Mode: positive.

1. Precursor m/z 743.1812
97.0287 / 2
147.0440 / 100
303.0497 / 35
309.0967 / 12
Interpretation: The ion is C35H35O18+. Retention 5.1 min.

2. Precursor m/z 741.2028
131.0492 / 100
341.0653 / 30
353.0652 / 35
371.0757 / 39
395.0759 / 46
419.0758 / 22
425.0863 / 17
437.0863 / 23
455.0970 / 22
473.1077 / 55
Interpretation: Likely formula C36H36O17 ([M+H]+, ion C36H37O17+). Likely class: Flavonoids. Retention 5.2 min.

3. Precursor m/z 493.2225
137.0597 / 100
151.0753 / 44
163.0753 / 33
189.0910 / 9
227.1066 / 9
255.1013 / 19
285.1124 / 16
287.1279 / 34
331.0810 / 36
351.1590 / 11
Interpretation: Ion formula probably C29H33O7+. Retention 5.2 min.

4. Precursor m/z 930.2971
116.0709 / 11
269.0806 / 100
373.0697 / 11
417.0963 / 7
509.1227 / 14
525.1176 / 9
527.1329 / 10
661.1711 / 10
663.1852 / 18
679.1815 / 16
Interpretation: Unassigned. Retention 5.2 min.

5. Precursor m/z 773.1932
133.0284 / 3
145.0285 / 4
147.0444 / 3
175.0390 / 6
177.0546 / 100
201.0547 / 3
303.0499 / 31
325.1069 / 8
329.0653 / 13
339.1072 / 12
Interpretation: The ion is C36H37O19+. Retention 5.2 min.

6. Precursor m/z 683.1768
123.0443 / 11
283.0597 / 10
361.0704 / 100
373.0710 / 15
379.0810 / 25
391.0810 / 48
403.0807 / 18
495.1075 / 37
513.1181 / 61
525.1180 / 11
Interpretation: Likely formula C37H30O13 ([M+H]+, ion C37H31O13+). Retention 5.2 min.

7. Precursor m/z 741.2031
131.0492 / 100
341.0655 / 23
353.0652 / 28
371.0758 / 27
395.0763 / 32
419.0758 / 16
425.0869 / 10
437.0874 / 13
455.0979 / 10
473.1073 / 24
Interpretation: Likely formula C36H36O17 ([M+H]+, ion C36H37O17+). Retention 5.2 min.

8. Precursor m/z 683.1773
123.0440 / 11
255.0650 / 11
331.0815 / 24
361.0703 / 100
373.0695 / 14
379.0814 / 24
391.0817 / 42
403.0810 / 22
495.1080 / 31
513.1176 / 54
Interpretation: Likely formula C37H30O13 ([M+H]+, ion C37H31O13+). Likely class: Flavonoids. Retention 5.2 min.

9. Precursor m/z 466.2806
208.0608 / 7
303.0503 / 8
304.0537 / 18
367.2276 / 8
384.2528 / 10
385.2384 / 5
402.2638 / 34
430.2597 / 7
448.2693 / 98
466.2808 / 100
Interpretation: The ion is C25H40NO7+. Retention 5.2 min.

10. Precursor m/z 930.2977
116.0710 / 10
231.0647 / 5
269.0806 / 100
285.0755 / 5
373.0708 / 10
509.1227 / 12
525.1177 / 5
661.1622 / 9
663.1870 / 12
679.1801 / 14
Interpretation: Unassigned. Retention 5.3 min.

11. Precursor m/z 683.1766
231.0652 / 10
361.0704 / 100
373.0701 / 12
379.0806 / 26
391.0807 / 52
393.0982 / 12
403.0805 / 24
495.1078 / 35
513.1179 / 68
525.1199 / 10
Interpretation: Likely formula C37H30O13 ([M+H]+, ion C37H31O13+). Retention 5.3 min.

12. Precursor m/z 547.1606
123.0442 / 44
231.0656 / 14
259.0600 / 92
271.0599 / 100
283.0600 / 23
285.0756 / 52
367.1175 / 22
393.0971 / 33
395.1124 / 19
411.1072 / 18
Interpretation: The ion is C30H27O10+. Retention 5.3 min.

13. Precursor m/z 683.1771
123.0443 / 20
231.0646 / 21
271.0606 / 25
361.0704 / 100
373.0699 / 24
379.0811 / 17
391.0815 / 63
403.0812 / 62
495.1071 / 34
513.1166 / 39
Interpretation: Likely formula C37H30O13 ([M+H]+, ion C37H31O13+). Retention 5.3 min.

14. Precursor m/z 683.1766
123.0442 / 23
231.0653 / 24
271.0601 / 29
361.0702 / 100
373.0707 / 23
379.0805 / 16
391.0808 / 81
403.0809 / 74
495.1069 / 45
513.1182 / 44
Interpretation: Likely formula C37H30O13 ([M+H]+, ion C37H31O13+). Retention 5.3 min.

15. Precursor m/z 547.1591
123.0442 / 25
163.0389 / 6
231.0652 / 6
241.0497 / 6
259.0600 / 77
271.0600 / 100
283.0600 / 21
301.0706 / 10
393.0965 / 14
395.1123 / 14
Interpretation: Likely formula C30H26O10 ([M+H]+, ion C30H27O10+). Retention 5.3 min.

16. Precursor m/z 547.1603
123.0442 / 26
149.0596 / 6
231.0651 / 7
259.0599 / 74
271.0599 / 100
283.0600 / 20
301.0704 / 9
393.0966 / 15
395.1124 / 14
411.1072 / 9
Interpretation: Likely formula C30H26O10 ([M+H]+, ion C30H27O10+). Retention 5.4 min.

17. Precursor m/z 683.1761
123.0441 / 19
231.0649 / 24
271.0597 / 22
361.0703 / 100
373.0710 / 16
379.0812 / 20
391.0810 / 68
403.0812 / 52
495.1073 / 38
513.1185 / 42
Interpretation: Likely formula C37H30O13 ([M+H]+, ion C37H31O13+). Retention 5.4 min.

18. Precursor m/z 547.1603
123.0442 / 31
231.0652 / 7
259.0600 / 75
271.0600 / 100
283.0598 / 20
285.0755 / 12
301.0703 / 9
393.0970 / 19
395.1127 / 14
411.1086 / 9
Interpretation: The ion is C30H27O10+. Retention 5.4 min.

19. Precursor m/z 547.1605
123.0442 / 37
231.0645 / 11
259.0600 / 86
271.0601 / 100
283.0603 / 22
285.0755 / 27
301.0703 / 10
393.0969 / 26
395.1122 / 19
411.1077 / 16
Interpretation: Likely formula C30H26O10 ([M+H]+, ion C30H27O10+). Retention 5.4 min.

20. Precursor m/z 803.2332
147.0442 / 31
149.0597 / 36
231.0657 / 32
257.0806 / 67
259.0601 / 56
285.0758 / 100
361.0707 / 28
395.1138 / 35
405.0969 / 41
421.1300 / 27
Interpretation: Likely formula C45H38O14 ([M+H]+, ion C45H39O14+). Retention 5.4 min.

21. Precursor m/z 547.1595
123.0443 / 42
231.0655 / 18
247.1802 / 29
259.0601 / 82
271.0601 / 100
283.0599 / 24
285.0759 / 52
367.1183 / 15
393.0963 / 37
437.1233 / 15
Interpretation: The ion is C30H27O10+. Retention 5.5 min.

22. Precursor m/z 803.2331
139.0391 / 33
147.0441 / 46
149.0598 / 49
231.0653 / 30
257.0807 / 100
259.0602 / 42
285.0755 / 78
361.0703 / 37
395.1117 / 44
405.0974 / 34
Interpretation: Likely formula C45H38O14 ([M+H]+, ion C45H39O14+). Retention 5.5 min.

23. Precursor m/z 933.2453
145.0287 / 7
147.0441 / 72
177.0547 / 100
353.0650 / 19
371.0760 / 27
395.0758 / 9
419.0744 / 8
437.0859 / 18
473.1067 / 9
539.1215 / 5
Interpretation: Likely formula C46H44O21 ([M+H]+, ion C46H45O21+). Retention 5.5 min.

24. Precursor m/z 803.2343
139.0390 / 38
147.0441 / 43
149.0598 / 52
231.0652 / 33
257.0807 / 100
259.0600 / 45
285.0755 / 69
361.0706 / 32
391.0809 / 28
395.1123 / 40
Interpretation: Likely formula C45H38O14 ([M+H]+, ion C45H39O14+). Retention 5.5 min.

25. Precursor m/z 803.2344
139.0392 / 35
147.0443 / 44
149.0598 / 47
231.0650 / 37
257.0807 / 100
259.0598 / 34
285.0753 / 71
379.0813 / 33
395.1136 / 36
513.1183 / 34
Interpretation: Likely formula C45H38O14 ([M+H]+, ion C45H39O14+). Retention 5.5 min.

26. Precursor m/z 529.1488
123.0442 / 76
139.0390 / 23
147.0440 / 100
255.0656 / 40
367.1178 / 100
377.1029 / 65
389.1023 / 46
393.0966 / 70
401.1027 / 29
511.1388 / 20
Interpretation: Ion formula probably C30H25O9+. Retention 5.5 min.

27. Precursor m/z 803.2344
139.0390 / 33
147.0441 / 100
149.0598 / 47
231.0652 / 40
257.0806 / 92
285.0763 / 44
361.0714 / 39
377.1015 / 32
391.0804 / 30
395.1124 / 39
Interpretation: Likely formula C45H38O14 ([M+H]+, ion C45H39O14+). Retention 5.6 min.

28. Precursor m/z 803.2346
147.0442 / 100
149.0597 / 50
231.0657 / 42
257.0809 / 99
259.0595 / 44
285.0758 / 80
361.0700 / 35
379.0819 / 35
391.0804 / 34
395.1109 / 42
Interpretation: Likely formula C45H38O14 ([M+H]+, ion C45H39O14+). Retention 5.6 min.

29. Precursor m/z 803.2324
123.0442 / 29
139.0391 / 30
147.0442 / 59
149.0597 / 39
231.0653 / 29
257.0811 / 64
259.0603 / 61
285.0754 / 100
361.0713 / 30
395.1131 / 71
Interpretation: Likely formula C45H38O14 ([M+H]+, ion C45H39O14+). Retention 5.6 min.

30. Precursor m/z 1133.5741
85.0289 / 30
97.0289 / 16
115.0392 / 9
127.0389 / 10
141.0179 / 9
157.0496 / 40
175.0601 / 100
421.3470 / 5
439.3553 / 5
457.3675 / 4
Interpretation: The ion is C55H89O24+. Likely class: Prenol lipids. Retention 5.6 min.

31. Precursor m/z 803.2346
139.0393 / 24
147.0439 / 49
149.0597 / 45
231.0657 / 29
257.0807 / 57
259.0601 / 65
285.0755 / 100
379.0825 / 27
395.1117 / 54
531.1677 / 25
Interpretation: Likely formula C45H38O14 ([M+H]+, ion C45H39O14+). Retention 5.6 min.

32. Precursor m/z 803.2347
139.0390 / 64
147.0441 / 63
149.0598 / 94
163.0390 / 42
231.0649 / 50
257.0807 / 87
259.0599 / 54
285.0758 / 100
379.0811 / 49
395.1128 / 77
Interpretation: Likely formula C45H38O14 ([M+H]+, ion C45H39O14+). Retention 5.7 min.

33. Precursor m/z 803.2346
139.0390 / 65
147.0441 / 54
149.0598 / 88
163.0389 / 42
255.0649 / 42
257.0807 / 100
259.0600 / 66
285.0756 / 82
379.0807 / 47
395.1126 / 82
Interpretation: Likely formula C45H38O14 ([M+H]+, ion C45H39O14+). Retention 5.7 min.

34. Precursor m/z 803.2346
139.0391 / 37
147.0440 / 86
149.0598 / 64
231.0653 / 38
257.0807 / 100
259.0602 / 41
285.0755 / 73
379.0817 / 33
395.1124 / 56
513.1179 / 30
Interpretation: Likely formula C45H38O14 ([M+H]+, ion C45H39O14+). Retention 5.7 min.

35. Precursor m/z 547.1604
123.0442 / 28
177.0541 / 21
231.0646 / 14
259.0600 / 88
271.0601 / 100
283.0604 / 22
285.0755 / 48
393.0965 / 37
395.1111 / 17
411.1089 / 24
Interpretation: Likely formula C30H26O10 ([M+H]+, ion C30H27O10+). Likely class: Flavonoids. Retention 5.7 min.

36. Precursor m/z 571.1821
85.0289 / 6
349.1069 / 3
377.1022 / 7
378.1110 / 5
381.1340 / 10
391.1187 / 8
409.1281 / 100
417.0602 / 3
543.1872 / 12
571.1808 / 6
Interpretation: Formula only (level 4): C29H30O12, [M+H]+. Retention 5.7 min.

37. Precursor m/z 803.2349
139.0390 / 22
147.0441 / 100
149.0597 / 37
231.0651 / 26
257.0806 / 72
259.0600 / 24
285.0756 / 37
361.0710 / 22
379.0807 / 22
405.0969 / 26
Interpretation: Likely formula C45H38O14 ([M+H]+, ion C45H39O14+). Retention 5.7 min.

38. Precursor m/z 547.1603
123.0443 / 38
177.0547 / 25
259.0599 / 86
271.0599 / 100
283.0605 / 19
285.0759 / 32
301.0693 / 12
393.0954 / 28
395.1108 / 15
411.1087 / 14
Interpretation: Likely formula C30H26O10 ([M+H]+, ion C30H27O10+). Retention 5.7 min.

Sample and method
Species: Dalbergia ecastaphyllum
MS platform: Orbitrap Fusion
Study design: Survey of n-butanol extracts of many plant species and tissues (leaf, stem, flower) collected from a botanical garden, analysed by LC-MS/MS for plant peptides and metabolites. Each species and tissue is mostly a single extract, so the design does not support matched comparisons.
This injection: setting: botanical garden, adult live plants
Dataset: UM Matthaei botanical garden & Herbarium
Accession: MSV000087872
